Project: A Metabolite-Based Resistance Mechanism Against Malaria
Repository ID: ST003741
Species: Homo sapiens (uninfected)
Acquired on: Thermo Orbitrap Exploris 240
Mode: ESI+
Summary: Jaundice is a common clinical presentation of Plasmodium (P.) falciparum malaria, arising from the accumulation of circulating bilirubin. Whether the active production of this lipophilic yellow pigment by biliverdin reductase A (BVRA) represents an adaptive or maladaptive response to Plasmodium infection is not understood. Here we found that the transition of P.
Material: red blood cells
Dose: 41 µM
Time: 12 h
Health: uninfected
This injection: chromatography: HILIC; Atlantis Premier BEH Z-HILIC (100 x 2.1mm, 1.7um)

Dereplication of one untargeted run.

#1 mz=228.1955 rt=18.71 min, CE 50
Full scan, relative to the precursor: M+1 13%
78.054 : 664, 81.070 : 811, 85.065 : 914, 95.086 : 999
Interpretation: The ion is C13H26NO2+. Confidence 0.99.
Annotated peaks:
95.086 C7H11+
85.065 C5H9O+
81.070 C6H9+

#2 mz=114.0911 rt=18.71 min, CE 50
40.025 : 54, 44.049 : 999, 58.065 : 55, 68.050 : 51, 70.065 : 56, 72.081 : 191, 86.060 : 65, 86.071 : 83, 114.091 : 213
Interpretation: The ion is C6H12NO+. Confidence 0.97.
Annotated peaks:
114.091 C6H12NO+ precursor
86.060 C4H8NO+ (C2H4 lost)
72.081 C4H10N+ (C2H2O lost)
70.065 C4H8N+ (C2H4O lost)
68.050 C4H6N+ (C2H6O lost)
58.065 C3H8N+ (C3H4O lost)
44.049 C2H6N+ (C4H6O lost)

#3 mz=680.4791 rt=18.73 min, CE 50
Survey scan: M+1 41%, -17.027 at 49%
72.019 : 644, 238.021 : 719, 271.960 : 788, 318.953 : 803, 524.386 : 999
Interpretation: Unassigned.

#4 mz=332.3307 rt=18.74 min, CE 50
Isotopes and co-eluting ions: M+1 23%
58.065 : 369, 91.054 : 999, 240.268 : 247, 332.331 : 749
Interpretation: [M]+ of C23H42N: Benzyl-dimethyl-tetradecylammonium, CCCCCCCCCCCCCC[N+](C)(C)Cc1ccccc1, or an isomer much like it. Confidence 0.97.
Annotated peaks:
332.331 C23H42N+ precursor
240.268 C16H34N+ (C7H8 lost)
91.054 C7H7+
58.065 C3H8N+
Candidates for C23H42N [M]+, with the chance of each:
0.97 Benzyl-dimethyl-tetradecylammonium, CCCCCCCCCCCCCC[N+](C)(C)Cc1ccccc1
0.03 other

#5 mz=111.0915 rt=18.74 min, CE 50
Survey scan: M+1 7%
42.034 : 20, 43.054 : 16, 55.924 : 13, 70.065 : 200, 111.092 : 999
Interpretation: The ion is C6H11N2+. Confidence 0.99.
Annotated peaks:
111.092 C6H11N2+ precursor
70.065 C4H8N+ (C2H3N lost)
43.054 C3H7+ (C3H4N2 lost)
42.034 C2H4N+ (C4H7N lost)

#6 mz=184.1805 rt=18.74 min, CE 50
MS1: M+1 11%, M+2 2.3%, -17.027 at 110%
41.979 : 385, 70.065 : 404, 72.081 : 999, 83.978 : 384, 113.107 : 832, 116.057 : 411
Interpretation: The ion is C10H22N3+. Confidence 1.00.
Annotated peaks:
113.107 C6H13N2+ (C4H9N lost)
72.081 C4H10N+
70.065 C4H8N+

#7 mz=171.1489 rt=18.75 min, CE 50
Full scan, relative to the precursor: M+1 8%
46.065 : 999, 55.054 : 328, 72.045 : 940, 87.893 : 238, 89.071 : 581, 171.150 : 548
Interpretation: Likely formula C9H18N2O ([M+H]+, ion C9H19N2O+). Confidence 0.99.
Annotated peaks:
171.150 C9H19N2O+ precursor
89.071 C3H9N2O+ (C6H10 lost)
72.045 C3H6NO+ (C6H13N lost)
55.054 C4H7+
46.065 C2H8N+
Candidates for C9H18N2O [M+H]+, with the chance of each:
0.31 3-Cyclohexyl-1,1-dimethylurea, CN(C)C(=O)NC1CCCCC1
0.69 other

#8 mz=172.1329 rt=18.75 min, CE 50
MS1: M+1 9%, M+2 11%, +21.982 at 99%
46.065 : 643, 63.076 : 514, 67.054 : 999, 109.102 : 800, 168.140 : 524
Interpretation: The ion is C9H18NO2+. Confidence 0.99.
Annotated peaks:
109.102 C8H13+ (CH5NO2 lost)
67.054 C5H7+
46.065 C2H8N+
Candidates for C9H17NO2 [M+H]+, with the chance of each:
0.25 1-Amino-4-ethylcyclohexanecarboxylic acid, CCC1CCC(N)(C(=O)O)CC1
0.04 gabapentin, NCC1(CC(=O)O)CCCCC1
0.71 other

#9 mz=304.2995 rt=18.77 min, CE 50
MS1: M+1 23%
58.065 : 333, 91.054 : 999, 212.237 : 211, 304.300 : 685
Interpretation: [M]+ of C21H38N: Benzododecinium, CCCCCCCCCCCC[N+](C)(C)Cc1ccccc1, or an isomer much like it. Confidence 0.97.
Annotated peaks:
304.300 C21H38N+ precursor
212.237 C14H30N+ (C7H8 lost)
91.054 C7H7+
58.065 C3H8N+
Candidates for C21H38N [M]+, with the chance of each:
0.97 Benzododecinium, CCCCCCCCCCCC[N+](C)(C)Cc1ccccc1
0.03 other

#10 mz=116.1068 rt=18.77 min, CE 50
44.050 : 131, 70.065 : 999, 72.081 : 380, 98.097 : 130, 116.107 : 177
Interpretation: The ion is C6H14NO+. Confidence 1.00.
Annotated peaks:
116.107 C6H14NO+ precursor
98.097 C6H12N+ (H2O lost)
72.081 C4H10N+ (C2H4O lost)
70.065 C4H8N+ (C2H6O lost)
44.050 C2H6N+ (C4H8O lost)

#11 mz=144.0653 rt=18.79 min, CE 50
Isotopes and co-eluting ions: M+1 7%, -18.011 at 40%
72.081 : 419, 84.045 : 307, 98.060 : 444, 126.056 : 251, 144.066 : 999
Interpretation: Likely formula C6H9NO3 ([M+H]+, ion C6H10NO3+). Confidence 0.92.
Annotated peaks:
144.066 C6H10NO3+ precursor
98.060 C5H8NO+ (CH2O2 lost)
84.045 C4H6NO+ (C2H4O2 lost)
72.081 C4H10N+ (C2O3 lost)
Candidates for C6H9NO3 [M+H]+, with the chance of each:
0.11 5,6-dimethylmorpholine-2,3-dione, CC1NC(=O)C(=O)OC1C
0.04 4-amino-2-ethyl-3-hydroxy-2H-furan-5-one, CCC1OC(=O)C(N)=C1O
0.03 5-ethyl-5-methyl-1,3-oxazolidine-2,4-dione, CCC1(C)OC(=O)NC1=O
0.82 other

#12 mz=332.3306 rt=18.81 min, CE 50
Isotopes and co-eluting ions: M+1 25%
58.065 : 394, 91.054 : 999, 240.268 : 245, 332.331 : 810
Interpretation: [M]+ of C23H42N: Benzyl-dimethyl-tetradecylammonium, CCCCCCCCCCCCCC[N+](C)(C)Cc1ccccc1, or an isomer much like it. Confidence 0.97.
Annotated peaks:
332.331 C23H42N+ precursor
240.268 C16H34N+ (C7H8 lost)
91.054 C7H7+
58.065 C3H8N+
Candidates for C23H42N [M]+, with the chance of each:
0.97 Benzyl-dimethyl-tetradecylammonium, CCCCCCCCCCCCCC[N+](C)(C)Cc1ccccc1
0.03 other

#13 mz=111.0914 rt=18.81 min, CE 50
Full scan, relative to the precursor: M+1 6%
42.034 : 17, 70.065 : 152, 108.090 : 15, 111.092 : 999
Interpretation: The ion is C6H11N2+. Confidence 0.99.
Annotated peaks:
111.092 C6H11N2+ precursor
70.065 C4H8N+ (C2H3N lost)
42.034 C2H4N+ (C4H7N lost)

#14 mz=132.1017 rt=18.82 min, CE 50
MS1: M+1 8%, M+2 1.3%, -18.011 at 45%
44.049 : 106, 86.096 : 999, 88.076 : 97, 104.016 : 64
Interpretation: Likely formula C6H13NO2 ([M+H]+, ion C6H14NO2+). Confidence 0.93.
Annotated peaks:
88.076 C4H10NO+ (C2H4O lost)
86.096 C5H12N+ (CH2O2 lost)
44.049 C2H6N+ (C4H8O2 lost)
Candidates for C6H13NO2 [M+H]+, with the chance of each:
0.14 Leucine, CC(C)CC(N)C(=O)O
0.86 other

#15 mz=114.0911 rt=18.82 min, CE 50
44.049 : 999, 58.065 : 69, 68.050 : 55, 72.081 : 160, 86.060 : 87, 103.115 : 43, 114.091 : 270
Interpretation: The ion is C6H12NO+. Confidence 0.97.
Annotated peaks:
114.091 C6H12NO+ precursor
86.060 C4H8NO+ (C2H4 lost)
72.081 C4H10N+ (C2H2O lost)
68.050 C4H6N+ (C2H6O lost)
58.065 C3H8N+ (C3H4O lost)
44.049 C2H6N+ (C4H6O lost)

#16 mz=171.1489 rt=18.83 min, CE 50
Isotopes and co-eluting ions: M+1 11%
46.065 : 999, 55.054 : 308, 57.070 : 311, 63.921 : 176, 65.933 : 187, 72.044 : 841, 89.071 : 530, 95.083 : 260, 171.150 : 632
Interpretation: Likely formula C9H18N2O ([M+H]+, ion C9H19N2O+). Confidence 0.96.
Annotated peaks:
171.150 C9H19N2O+ precursor
89.071 C3H9N2O+ (C6H10 lost)
72.044 C3H6NO+ (C6H13N lost)
57.070 C4H9+
55.054 C4H7+
46.065 C2H8N+
Candidates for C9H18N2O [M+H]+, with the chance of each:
0.30 3-Cyclohexyl-1,1-dimethylurea, CN(C)C(=O)NC1CCCCC1
0.70 other

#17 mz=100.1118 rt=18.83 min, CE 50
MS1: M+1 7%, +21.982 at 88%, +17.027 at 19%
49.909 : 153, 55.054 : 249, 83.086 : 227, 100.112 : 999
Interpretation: The ion is C6H14N+. Confidence 1.00.
Annotated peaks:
100.112 C6H14N+ precursor
83.086 C6H11+ (NH3 lost)
55.054 C4H7+ (C2H7N lost)

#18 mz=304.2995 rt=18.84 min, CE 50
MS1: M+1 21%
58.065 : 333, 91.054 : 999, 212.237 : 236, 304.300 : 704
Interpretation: [M]+ of C21H38N: Benzododecinium, CCCCCCCCCCCC[N+](C)(C)Cc1ccccc1, or an isomer much like it. Class: Benzene and substituted derivatives. Confidence 0.97.
Annotated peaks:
304.300 C21H38N+ precursor
212.237 C14H30N+ (C7H8 lost)
91.054 C7H7+
58.065 C3H8N+
Candidates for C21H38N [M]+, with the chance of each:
0.97 Benzododecinium, CCCCCCCCCCCC[N+](C)(C)Cc1ccccc1
0.03 other

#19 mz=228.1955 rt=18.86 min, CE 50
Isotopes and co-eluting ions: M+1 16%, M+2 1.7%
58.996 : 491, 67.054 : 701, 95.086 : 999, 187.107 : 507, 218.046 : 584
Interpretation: The ion is C13H26NO2+. Confidence 0.93.
Annotated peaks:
95.086 C7H11+
67.054 C5H7+

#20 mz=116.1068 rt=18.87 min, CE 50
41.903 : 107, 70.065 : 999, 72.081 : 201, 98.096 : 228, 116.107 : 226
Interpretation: The ion is C6H14NO+. Confidence 1.00.
Annotated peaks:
116.107 C6H14NO+ precursor
98.096 C6H12N+ (H2O lost)
72.081 C4H10N+ (C2H4O lost)
70.065 C4H8N+ (C2H6O lost)

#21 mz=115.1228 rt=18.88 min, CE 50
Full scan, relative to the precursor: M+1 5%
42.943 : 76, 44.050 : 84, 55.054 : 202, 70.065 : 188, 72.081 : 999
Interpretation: Likely formula C6H14N2 ([M+H]+, ion C6H15N2+). Confidence 0.74.
Annotated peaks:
72.081 C4H10N+ (C2H5N lost)
70.065 C4H8N+ (C2H7N lost)
55.054 C4H7+ (C2H8N2 lost)
44.050 C2H6N+ (C4H9N lost)
Candidates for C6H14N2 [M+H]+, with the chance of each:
0.05 2,4,5-trimethylimidazolidine, CC1NC(C)C(C)N1
0.04 2-methyl-1,3-diazepane, CC1NCCCCN1
0.04 N'-ethenylbutane-1,4-diamine, C=CNCCCCN
0.03 2-(aziridin-1-yl)-2-methylpropan-1-amine, CC(C)(CN)N1CC1
0.84 other

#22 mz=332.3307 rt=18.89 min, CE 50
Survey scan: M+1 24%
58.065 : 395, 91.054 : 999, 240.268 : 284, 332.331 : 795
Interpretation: [M]+ of C23H42N: Benzyl-dimethyl-tetradecylammonium, CCCCCCCCCCCCCC[N+](C)(C)Cc1ccccc1, or an isomer much like it. Class: Benzene and substituted derivatives. Confidence 0.97.
Annotated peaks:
332.331 C23H42N+ precursor
240.268 C16H34N+ (C7H8 lost)
91.054 C7H7+
58.065 C3H8N+
Candidates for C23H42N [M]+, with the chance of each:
0.97 Benzyl-dimethyl-tetradecylammonium, CCCCCCCCCCCCCC[N+](C)(C)Cc1ccccc1
0.03 other

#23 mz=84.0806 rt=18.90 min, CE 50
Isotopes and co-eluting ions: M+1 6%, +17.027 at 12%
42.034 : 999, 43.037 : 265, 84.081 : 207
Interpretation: The ion is C5H10N+. Possibly formed in the source. Confidence 0.98.
Annotated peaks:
84.081 C5H10N+ precursor
42.034 C2H4N+ (C3H6 lost)

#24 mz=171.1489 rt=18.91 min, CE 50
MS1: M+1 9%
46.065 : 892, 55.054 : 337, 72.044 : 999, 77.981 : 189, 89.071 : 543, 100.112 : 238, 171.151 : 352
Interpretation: [M+H]+ of C9H18N2O: 3-Cyclohexyl-1,1-dimethylurea, CN(C)C(=O)NC1CCCCC1. Confidence 0.90.
Annotated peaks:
171.151 C9H19N2O+ precursor
100.112 C6H14N+ (*NC1CCCCC1)
89.071 C3H9N2O+ (C6H10 lost)
72.044 C3H6NO+ (C6H13N lost)
55.054 C4H7+
46.065 C2H8N+
Candidates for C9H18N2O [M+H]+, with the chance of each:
0.90 3-Cyclohexyl-1,1-dimethylurea, CN(C)C(=O)NC1CCCCC1
0.10 other

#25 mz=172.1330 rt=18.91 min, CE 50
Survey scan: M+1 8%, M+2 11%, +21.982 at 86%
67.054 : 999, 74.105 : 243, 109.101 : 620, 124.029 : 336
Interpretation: The ion is C9H18NO2+. Confidence 0.99.
Annotated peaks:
109.101 C8H13+ (CH5NO2 lost)
67.054 C5H7+

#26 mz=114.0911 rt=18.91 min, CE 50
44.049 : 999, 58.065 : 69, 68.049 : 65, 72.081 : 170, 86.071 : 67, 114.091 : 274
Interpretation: The ion is C6H12NO+. Confidence 0.97.
Annotated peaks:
114.091 C6H12NO+ precursor
72.081 C4H10N+ (C2H2O lost)
68.049 C4H6N+ (C2H6O lost)
58.065 C3H8N+ (C3H4O lost)
44.049 C2H6N+ (C4H6O lost)

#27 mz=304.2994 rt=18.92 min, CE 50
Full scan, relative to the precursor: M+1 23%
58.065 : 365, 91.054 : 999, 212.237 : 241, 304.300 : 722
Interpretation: The ion is C21H38N+. Confidence 1.00.
Annotated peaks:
304.300 C21H38N+ precursor
212.237 C14H30N+ (C7H8 lost)
91.054 C7H7+
58.065 C3H8N+

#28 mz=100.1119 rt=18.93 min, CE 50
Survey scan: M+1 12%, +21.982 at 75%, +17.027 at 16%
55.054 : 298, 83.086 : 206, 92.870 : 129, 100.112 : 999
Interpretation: The ion is C6H14N+. Confidence 1.00.
Annotated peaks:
100.112 C6H14N+ precursor
83.086 C6H11+ (NH3 lost)
55.054 C4H7+ (C2H7N lost)

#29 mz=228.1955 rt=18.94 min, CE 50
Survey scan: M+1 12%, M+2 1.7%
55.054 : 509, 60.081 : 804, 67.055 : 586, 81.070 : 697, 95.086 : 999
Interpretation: Likely formula C13H25NO2 ([M+H]+, ion C13H26NO2+). Confidence 0.71.
Annotated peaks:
95.086 C7H11+
81.070 C6H9+
67.055 C5H7+
60.081 C3H10N+
55.054 C4H7+

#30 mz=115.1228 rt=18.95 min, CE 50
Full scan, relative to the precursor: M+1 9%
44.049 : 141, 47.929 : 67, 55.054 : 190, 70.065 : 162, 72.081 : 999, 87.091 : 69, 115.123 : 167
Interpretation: Likely formula C6H14N2 ([M+H]+, ion C6H15N2+). Confidence 0.74.
Annotated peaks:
115.123 C6H15N2+ precursor
87.091 C4H11N2+ (C2H4 lost)
72.081 C4H10N+ (C2H5N lost)
70.065 C4H8N+ (C2H7N lost)
55.054 C4H7+ (C2H8N2 lost)
44.049 C2H6N+ (C4H9N lost)
Candidates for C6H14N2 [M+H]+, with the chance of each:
0.05 2,4,5-trimethylimidazolidine, CC1NC(C)C(C)N1
0.04 2-methyl-1,3-diazepane, CC1NCCCCN1
0.04 N'-ethenylbutane-1,4-diamine, C=CNCCCCN
0.03 2-(aziridin-1-yl)-2-methylpropan-1-amine, CC(C)(CN)N1CC1
0.84 other

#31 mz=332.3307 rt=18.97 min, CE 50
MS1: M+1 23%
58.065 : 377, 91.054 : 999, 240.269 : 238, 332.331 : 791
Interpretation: [M]+ of C23H42N: Benzyl-dimethyl-tetradecylammonium, CCCCCCCCCCCCCC[N+](C)(C)Cc1ccccc1, or an isomer much like it. Confidence 0.97.
Annotated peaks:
332.331 C23H42N+ precursor
240.269 C16H34N+ (C7H8 lost)
91.054 C7H7+
58.065 C3H8N+
Candidates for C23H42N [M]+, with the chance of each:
0.97 Benzyl-dimethyl-tetradecylammonium, CCCCCCCCCCCCCC[N+](C)(C)Cc1ccccc1
0.03 other

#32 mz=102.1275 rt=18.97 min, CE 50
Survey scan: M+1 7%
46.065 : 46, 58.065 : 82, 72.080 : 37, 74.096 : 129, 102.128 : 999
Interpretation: Likely formula C6H15N ([M+H]+, ion C6H16N+). Class: Organonitrogen compounds. Confidence 0.90.
Annotated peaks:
102.128 C6H16N+ precursor
74.096 C4H12N+ (C2H4 lost)
72.080 C4H10N+ (C2H6 lost)
58.065 C3H8N+ (C3H8 lost)
46.065 C2H8N+ (C4H8 lost)
Candidates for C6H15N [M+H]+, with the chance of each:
0.49 Triethylamine, CCN(CC)CC
0.51 other

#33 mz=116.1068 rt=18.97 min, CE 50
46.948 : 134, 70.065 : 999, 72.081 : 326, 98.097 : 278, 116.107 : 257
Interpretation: The ion is C6H14NO+. Confidence 1.00.
Annotated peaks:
116.107 C6H14NO+ precursor
98.097 C6H12N+ (H2O lost)
72.081 C4H10N+ (C2H4O lost)
70.065 C4H8N+ (C2H6O lost)
